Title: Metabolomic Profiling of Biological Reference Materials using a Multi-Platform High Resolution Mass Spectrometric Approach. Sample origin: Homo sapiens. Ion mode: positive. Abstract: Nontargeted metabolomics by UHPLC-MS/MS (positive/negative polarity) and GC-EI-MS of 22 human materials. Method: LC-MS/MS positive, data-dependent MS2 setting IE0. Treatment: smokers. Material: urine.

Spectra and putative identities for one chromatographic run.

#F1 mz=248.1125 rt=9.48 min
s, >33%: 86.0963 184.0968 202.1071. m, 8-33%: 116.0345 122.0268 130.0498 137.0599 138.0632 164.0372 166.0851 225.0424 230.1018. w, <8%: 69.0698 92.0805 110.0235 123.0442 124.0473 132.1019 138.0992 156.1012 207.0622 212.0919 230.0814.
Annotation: Ion C10H18NO6+, likely [M+H]+ of C10H17NO6; structure open. Likely class: Carboxylic acids and derivatives. (p = 0.93).
Candidates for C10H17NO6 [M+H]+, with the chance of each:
  CCC(C)C(NC(=O)C(O)CC(=O)O)C(=O)O (in silico) 0.16
  CCC(C)C(NC(=O)CC(O)C(=O)O)C(=O)O 0.05
  other 0.79
Assigned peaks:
  69.0698: C5H9+ loss of C5H9NO6
  86.0963: C5H12N+ loss of C5H6O6
  116.0345: C4H6NO3+ loss of C6H12O3
  123.0442: C7H7O2+ loss of C3H11NO4
  130.0498: C5H8NO3+ loss of C5H10O3
  132.1019: C6H14NO2+ loss of C4H4O4
  137.0599: C8H9O2+ loss of C2H9NO4
  156.1012: C8H14NO2+ loss of C2H4O4
  184.0968: C9H14NO3+ loss of CH2O2 + H2O
  202.1071: C9H16NO4+ loss of CH2O2
  212.0919: C10H14NO4+ loss of 2 H2O
  230.1018: C10H16NO5+ loss of H2O

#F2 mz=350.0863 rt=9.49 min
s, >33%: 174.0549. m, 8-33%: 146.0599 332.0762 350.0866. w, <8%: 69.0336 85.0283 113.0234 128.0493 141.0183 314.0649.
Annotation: Ion formula C16H16NO8+; adduct and structure open. (p = 0.99).
Assigned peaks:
  146.0599: C9H8NO+
  174.0549: C10H8NO2+ loss of C6H8O6
  314.0649: C16H12NO6+ loss of 2 H2O
  332.0762: C16H14NO7+ loss of H2O
  350.0866: C16H16NO8+ (precursor)

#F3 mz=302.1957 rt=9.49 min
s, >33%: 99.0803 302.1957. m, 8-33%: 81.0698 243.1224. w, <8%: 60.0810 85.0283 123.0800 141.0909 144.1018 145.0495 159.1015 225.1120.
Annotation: Ion C15H28NO5+, likely [M+H]+ of C15H27NO5; structure open. (p = 0.94).
Candidates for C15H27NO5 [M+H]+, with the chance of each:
  CC1CCCC(CC(=O)OC(CC(=O)[O-])C[N+](C)(C)C)O1 (in silico) 0.12
  CCC1CCC(CC(=O)OC(CC(=O)[O-])C[N+](C)(C)C)O1 (in silico) 0.03
  other 0.85
Assigned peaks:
  60.0810: C3H10N+
  81.0698: C6H9+
  85.0283: C4H5O2+
  99.0803: C6H11O+
  141.0909: C8H13O2+ loss of C7H15NO3
  145.0495: C6H9O4+ loss of C9H19NO
  159.1015: C8H15O3+ loss of C7H13NO2
  243.1224: C12H19O5+ loss of C3H9N
  302.1957: C15H28NO5+ (precursor)

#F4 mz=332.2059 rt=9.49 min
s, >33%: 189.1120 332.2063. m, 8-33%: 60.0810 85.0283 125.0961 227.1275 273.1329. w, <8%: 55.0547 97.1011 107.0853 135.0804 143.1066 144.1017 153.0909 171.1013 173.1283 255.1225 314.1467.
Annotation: [M+H]+ of CAR 9:1;O2, C16H29NO6 (rule-based lipid annotation). The places of the oxygens and of any double bond are not determined.
Assigned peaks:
  60.0810: C3H10N+
  85.0283: C4H5O2+
  97.1011: C7H13+
  125.0961: C8H13O+
  143.1066: C8H15O2+ loss of C8H15NO4
  144.1017: C7H14NO2+ loss of C9H16O4
  171.1013: C9H15O3+ loss of C7H15NO3
  189.1120: C9H17O4+ loss of C7H13NO2
  227.1275: C12H19O4+ loss of C4H11NO2
  255.1225: C13H19O5+ loss of C3H11NO
  273.1329: C13H21O6+ loss of C3H9N
  332.2063: C16H30NO6+ (precursor)

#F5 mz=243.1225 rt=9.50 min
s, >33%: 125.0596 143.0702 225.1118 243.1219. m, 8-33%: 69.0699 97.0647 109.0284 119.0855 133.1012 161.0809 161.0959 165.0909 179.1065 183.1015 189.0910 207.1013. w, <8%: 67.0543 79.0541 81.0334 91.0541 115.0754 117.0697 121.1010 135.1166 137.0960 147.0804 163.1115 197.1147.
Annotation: Ion formula C12H19O5+; adduct and structure open. (p = 1.00).
Assigned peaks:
  69.0699: C5H9+ loss of C7H10O5
  79.0541: C6H7+ loss of C6H12O5
  81.0334: C5H5O+ loss of C7H14O4
  97.0647: C6H9O+ loss of C6H10O4
  109.0284: C6H5O2+ loss of C6H14O3
  115.0754: C6H11O2+ loss of C6H8O3
  119.0855: C9H11+ loss of C3H8O5
  121.1010: C9H13+ loss of C3H6O5
  125.0596: C7H9O2+ loss of C5H10O3
  133.1012: C10H13+ loss of C2H6O5
  135.1166: C10H15+ loss of C2H4O5
  137.0960: C9H13O+ loss of C3H6O4
  143.0702: C7H11O3+ loss of C5H8O2
  147.0804: C10H11O+ loss of C2H8O4
  161.0809: C7H13O4+ loss of C5H6O
  161.0959: C11H13O+ loss of CH6O4
  163.1115: C11H15O+ loss of CH4O4
  165.0909: C10H13O2+ loss of C2H6O3
  179.1065: C11H15O2+ loss of CH2O2 + H2O
  183.1015: C10H15O3+ loss of C2H4O2
  189.0910: C12H13O2+ loss of 3 H2O
  207.1013: C12H15O3+ loss of 2 H2O
  225.1118: C12H17O4+ loss of H2O
  243.1219: C12H19O5+ (precursor)

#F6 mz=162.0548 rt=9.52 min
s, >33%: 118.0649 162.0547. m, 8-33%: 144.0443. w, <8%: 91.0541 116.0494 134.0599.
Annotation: C9H7NO2, seen as [M+H]+. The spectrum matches Indole-3-carboxylic acid, O=C(O)c1c[nH]c2ccccc12 (MSI level 2).
Assigned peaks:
  91.0541: C7H7+ loss of C2HNO2
  116.0494: C8H6N+ loss of CH2O2
  118.0649: C8H8N+ loss of CO2
  134.0599: C8H8NO+ loss of CO
  144.0443: C9H6NO+ loss of H2O
  162.0547: C9H8NO2+ (precursor)

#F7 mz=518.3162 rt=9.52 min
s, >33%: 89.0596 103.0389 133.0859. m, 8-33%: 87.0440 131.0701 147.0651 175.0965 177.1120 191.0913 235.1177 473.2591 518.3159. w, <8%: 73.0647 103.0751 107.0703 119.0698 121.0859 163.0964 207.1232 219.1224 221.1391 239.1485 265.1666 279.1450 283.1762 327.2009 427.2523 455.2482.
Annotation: Ion C22H48NO12+, likely [M+NH4]+ of C22H44O12; structure open. Likely class: Carboxylic acids and derivatives. (p = 0.94).
Candidates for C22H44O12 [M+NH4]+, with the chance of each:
  CCOC(=O)COCCOCCOCCOCCOCCOCCOCCOCCOCCO (in silico) 0.20
  COC(=O)CCOCCOCCOCCOCCOCCOCCOCCOCCOCCO 0.03
  other 0.77
Assigned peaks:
  87.0440: C4H7O2+
  89.0596: C4H9O2+
  103.0389: C4H7O3+
  107.0703: C4H11O3+
  131.0701: C6H11O3+
  133.0859: C6H13O3+
  147.0651: C6H11O4+
  175.0965: C8H15O4+
  177.1120: C8H17O4+
  191.0913: C8H15O5+
  207.1232: C9H19O5+
  219.1224: C10H19O5+
  221.1391: C10H21O5+
  235.1177: C10H19O6+
  427.2523: C19H39O10+ loss of C3H9NO2
  473.2591: C20H41O12+ loss of C2H7N
  518.3159: C22H48NO12+ (precursor)

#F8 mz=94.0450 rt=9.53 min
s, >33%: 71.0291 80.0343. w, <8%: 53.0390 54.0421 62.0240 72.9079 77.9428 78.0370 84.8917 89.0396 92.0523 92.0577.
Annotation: Not annotated.

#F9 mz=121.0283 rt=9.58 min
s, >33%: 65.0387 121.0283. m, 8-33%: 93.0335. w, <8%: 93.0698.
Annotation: Ion formula C7H5O2+; adduct and structure open. (p = 1.00).
Candidates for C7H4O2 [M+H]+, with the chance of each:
  cyclopenta[b]furan-4-one, O=C1C=Cc2occc21 0.15
  O=C1C=Cc2cocc21 (in silico) 0.03
  other 0.82
Assigned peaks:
  65.0387: C5H5+ loss of C2O2
  93.0335: C6H5O+ loss of CO
  121.0283: C7H5O2+ (precursor)

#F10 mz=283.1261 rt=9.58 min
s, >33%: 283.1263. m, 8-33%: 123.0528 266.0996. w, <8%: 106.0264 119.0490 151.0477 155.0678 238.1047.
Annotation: Ion C11H20N2NaO5+, likely [M+Na]+ of C11H20N2O5; structure open. (p = 0.97).
Candidates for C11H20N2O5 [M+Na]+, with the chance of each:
  NC(=O)CCC(NC(=O)CCCCCO)C(=O)O (in silico) 0.09
  5-amino-2-[(2-butoxyacetyl)amino]-5-oxopentanoic acid, CCCCOCC(=O)NC(CCC(N)=O)C(=O)O 0.04
  other 0.87
Assigned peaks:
  106.0264: C4H5NNaO+ loss of C7H15NO4
  119.0490: C8H7O+ loss of C3H13N2NaO4
  123.0528: C4H8N2NaO+ loss of C7H12O4
  151.0477: C5H8N2NaO2+ loss of C6H12O3
  155.0678: C6H12NaO3+ loss of C5H8N2O2
  238.1047: C10H17NNaO4+ loss of CH3NO
  266.0996: C11H17NNaO5+ loss of NH3
  283.1263: C11H20N2NaO5+ (precursor)

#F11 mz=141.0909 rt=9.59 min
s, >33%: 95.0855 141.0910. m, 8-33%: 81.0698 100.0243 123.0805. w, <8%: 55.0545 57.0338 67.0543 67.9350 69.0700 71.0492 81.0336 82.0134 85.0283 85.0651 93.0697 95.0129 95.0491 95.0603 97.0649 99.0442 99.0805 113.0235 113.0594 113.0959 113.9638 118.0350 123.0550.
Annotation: Ion formula C8H13O2+; adduct and structure open. (p = 0.99).
Assigned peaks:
  55.0545: C4H7+ loss of C4H6O2
  57.0338: C3H5O+ loss of C5H8O
  67.0543: C5H7+ loss of C3H6O2
  69.0700: C5H9+ loss of C3H4O2
  71.0492: C4H7O+ loss of C4H6O
  81.0336: C5H5O+ loss of C3H8O
  81.0698: C6H9+ loss of C2H4O2
  85.0283: C4H5O2+ loss of C4H8
  93.0697: C7H9+ loss of CH4O2
  95.0491: C6H7O+ loss of C2H6O
  95.0855: C7H11+ loss of CH2O2
  97.0649: C6H9O+ loss of C2H4O
  99.0442: C5H7O2+ loss of C3H6
  99.0805: C6H11O+ loss of C2H2O
  113.0594: C6H9O2+ loss of C2H4
  113.0959: C7H13O+ loss of CO
  123.0805: C8H11O+ loss of H2O
  141.0910: C8H13O2+ (precursor)

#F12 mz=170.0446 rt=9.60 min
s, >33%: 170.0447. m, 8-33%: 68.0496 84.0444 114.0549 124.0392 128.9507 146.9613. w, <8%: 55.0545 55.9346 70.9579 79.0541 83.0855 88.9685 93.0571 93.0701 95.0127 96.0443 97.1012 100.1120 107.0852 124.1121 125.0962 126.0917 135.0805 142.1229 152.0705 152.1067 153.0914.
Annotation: Ion formula C7H8NO4+; adduct and structure open. (p = 0.98).
Assigned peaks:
  68.0496: C4H6N+ loss of C3H2O4
  84.0444: C4H6NO+ loss of C3H2O3
  95.0127: C5H3O2+ loss of C2H5NO2
  96.0443: C5H6NO+ loss of C2H2O3
  114.0549: C5H8NO2+ loss of C2O2
  124.0392: C6H6NO2+ loss of CH2O2
  170.0447: C7H8NO4+ (precursor)

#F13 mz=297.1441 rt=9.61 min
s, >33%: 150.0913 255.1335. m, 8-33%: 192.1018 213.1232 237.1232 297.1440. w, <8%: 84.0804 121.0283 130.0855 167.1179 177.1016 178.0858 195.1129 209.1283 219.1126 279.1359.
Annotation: Ion C14H21N2O5+, likely [M+H]+ of C14H20N2O5; structure open. (p = 0.96).
Assigned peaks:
  150.0913: C9H12NO+ loss of C5H9NO4
  167.1179: C9H15N2O+ loss of C5H6O4
  192.1018: C11H14NO2+ loss of C3H7NO3
  195.1129: C10H15N2O2+ loss of C4H6O3
  209.1283: C11H17N2O2+ loss of C3H4O3
  213.1232: C10H17N2O3+ loss of C4H4O2
  219.1126: C12H15N2O2+ loss of C2H6O3
  237.1232: C12H17N2O3+ loss of C2H4O2
  255.1335: C12H19N2O4+ loss of C2H2O
  297.1440: C14H21N2O5+ (precursor)

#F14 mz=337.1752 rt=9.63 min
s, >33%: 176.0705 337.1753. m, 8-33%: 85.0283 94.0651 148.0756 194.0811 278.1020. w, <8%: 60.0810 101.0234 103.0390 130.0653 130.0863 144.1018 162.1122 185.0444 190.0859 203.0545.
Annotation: Ion C17H25N2O5+, likely [M+H]+ of C17H24N2O5; structure open. (p = 0.90).
Candidates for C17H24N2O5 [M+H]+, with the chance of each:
  C[N+](C)(C)CC(CC(=O)[O-])OC(=O)CCC(=O)Nc1ccccc1 (in silico) 0.22
  other 0.78
Assigned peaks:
  60.0810: C3H10N+
  85.0283: C4H5O2+
  94.0651: C6H8N+
  130.0863: C6H12NO2+
  144.1018: C7H14NO2+ loss of C10H11NO3
  148.0756: C9H10NO+ loss of C8H15NO4
  176.0705: C10H10NO2+ loss of C7H15NO3
  185.0444: C8H9O5+ loss of C9H16N2
  194.0811: C10H12NO3+ loss of C7H13NO2
  278.1020: C14H16NO5+ loss of C3H9N
  337.1753: C17H25N2O5+ (precursor)

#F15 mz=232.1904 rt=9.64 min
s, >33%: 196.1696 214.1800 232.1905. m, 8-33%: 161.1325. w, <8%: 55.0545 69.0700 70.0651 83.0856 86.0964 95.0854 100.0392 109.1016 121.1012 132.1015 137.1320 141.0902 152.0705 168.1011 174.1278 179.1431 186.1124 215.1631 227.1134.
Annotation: Ion C12H26NO3+, likely [M+H]+ of C12H25NO3; structure open. (p = 0.76).
Assigned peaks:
  86.0964: C5H12N+ loss of C7H14O3
  95.0854: C7H11+ loss of C5H15NO3
  161.1325: C12H17+ loss of H9NO3
  179.1431: C12H19O+ loss of 2 H2O + NH3
  196.1696: C12H22NO+ loss of 2 H2O
  214.1800: C12H24NO2+ loss of H2O
  232.1905: C12H26NO3+ (precursor)

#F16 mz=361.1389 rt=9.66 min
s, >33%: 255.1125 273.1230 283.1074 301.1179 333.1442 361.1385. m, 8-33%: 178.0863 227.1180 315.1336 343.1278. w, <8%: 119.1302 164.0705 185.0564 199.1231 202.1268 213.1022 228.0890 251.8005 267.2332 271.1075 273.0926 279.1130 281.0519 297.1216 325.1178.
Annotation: Ion C18H21N2O6+, likely [M+H]+ of C18H20N2O6; structure open. (p = 0.96).
Candidates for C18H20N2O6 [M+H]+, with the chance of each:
  CC1=C(CCC(=O)O)C(=Cc2[nH]c(C=O)c(C)c2CCC(=O)O)NC1=O (in silico) 0.09
  Cc1c(-c2[nH]c(C=O)c(CCC(=O)O)c2C)[nH]c(C=O)c1CCC(=O)O (in silico) 0.03
  Cc1c(C=O)[nH]c(-c2[nH]c(C=O)c(C)c2CCC(=O)O)c1CCC(=O)O (in silico) 0.03
  other 0.85
Assigned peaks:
  178.0863: C10H12NO2+ loss of C8H9NO4
  227.1180: C14H15N2O+ loss of C4H6O5
  255.1125: C15H15N2O2+ loss of C3H6O4
  273.1230: C15H17N2O3+ loss of C3H4O3
  283.1074: C16H15N2O3+ loss of C2H6O3
  301.1179: C16H17N2O4+ loss of C2H4O2
  315.1336: C17H19N2O4+ loss of CH2O2
  325.1178: C18H17N2O4+ loss of 2 H2O
  333.1442: C17H21N2O5+ loss of CO
  343.1278: C18H19N2O5+ loss of H2O
  361.1385: C18H21N2O6+ (precursor)

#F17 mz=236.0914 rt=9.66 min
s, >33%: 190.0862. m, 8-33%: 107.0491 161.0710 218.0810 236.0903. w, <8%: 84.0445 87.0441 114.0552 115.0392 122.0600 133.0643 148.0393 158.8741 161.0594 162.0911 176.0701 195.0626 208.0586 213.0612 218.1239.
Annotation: Ion C12H14NO4+, likely [M+H]+ of C12H13NO4; structure open. (p = 0.84).
Assigned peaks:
  107.0491: C7H7O+ loss of C5H7NO3
  122.0600: C7H8NO+ loss of C5H6O3
  190.0862: C11H12NO2+ loss of CH2O2
  218.0810: C12H12NO3+ loss of H2O
  236.0903: C12H14NO4+ (precursor)

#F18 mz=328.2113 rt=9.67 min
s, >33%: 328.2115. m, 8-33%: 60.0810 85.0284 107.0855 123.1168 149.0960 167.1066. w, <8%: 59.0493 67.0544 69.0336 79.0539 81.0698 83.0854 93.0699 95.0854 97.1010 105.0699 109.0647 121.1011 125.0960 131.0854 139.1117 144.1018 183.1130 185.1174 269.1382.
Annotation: Fragments are those of a acylcarnitine. Mass fits CAR 10:2;O, C17H29NO5, as [M+H]+.
Assigned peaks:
  60.0810: C3H10N+
  79.0539: C6H7+
  81.0698: C6H9+
  85.0284: C4H5O2+
  93.0699: C7H9+
  95.0854: C7H11+
  105.0699: C8H9+
  107.0855: C8H11+
  109.0647: C7H9O+
  121.1011: C9H13+
  123.1168: C9H15+
  125.0960: C8H13O+
  131.0854: C10H11+ loss of C7H19NO5
  139.1117: C9H15O+ loss of C8H15NO4
  144.1018: C7H14NO2+ loss of C10H16O3
  149.0960: C10H13O+ loss of C7H17NO4
  167.1066: C10H15O2+ loss of C7H15NO3
  185.1174: C10H17O3+ loss of C7H13NO2
  269.1382: C14H21O5+ loss of C3H9N
  328.2115: C17H30NO5+ (precursor)

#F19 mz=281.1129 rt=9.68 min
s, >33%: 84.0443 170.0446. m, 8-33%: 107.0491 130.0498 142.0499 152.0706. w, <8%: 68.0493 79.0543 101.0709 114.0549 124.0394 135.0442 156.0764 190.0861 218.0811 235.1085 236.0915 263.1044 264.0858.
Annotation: Ion C13H17N2O5+, likely [M+H]+ of C13H16N2O5; structure open. (p = 0.97).
Candidates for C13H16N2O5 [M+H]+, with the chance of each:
  5-amino-5-oxo-2-[(2-phenoxyacetyl)amino]pentanoic acid, NC(=O)CCC(NC(=O)COc1ccccc1)C(=O)O (in silico) 0.22
  other 0.78
Assigned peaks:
  84.0443: C4H6NO+ loss of C9H11NO4
  107.0491: C7H7O+ loss of C6H10N2O4
  114.0549: C5H8NO2+ loss of C8H9NO3
  130.0498: C5H8NO3+ loss of C8H9NO2
  142.0499: C6H8NO3+ loss of C7H9NO2
  152.0706: C8H10NO2+ loss of C5H7NO3
  170.0446: C7H8NO4+ loss of C6H9NO
  236.0915: C12H14NO4+ loss of CH3NO

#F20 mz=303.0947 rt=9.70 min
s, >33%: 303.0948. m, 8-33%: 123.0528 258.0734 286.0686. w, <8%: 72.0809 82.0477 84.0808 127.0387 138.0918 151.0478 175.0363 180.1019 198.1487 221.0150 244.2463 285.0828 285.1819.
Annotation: Ion C13H16N2NaO5+, likely [M+Na]+ of C13H16N2O5; structure open. (p = 0.99).
Candidates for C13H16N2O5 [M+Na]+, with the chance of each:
  5-amino-2-[(3-methoxybenzoyl)amino]-5-oxopentanoic acid, COc1cccc(C(=O)NC(CCC(N)=O)C(=O)O)c1 0.22
  5-amino-2-[(4-methoxybenzoyl)amino]-5-oxopentanoic acid, COc1ccc(C(=O)NC(CCC(N)=O)C(=O)O)cc1 (in silico) 0.04
  other 0.74
Assigned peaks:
  84.0808: C5H10N+
  123.0528: C4H8N2NaO+ loss of C9H8O4
  138.0918: C8H12NO+ loss of C5H4NNaO4
  151.0478: C5H8N2NaO2+ loss of C8H8O3
  175.0363: C8H8NaO3+ loss of C5H8N2O2
  180.1019: C10H14NO2+ loss of C3H2NNaO3
  258.0734: C12H13NNaO4+ loss of CH3NO
  286.0686: C13H13NNaO5+ loss of NH3
  303.0948: C13H16N2NaO5+ (precursor)
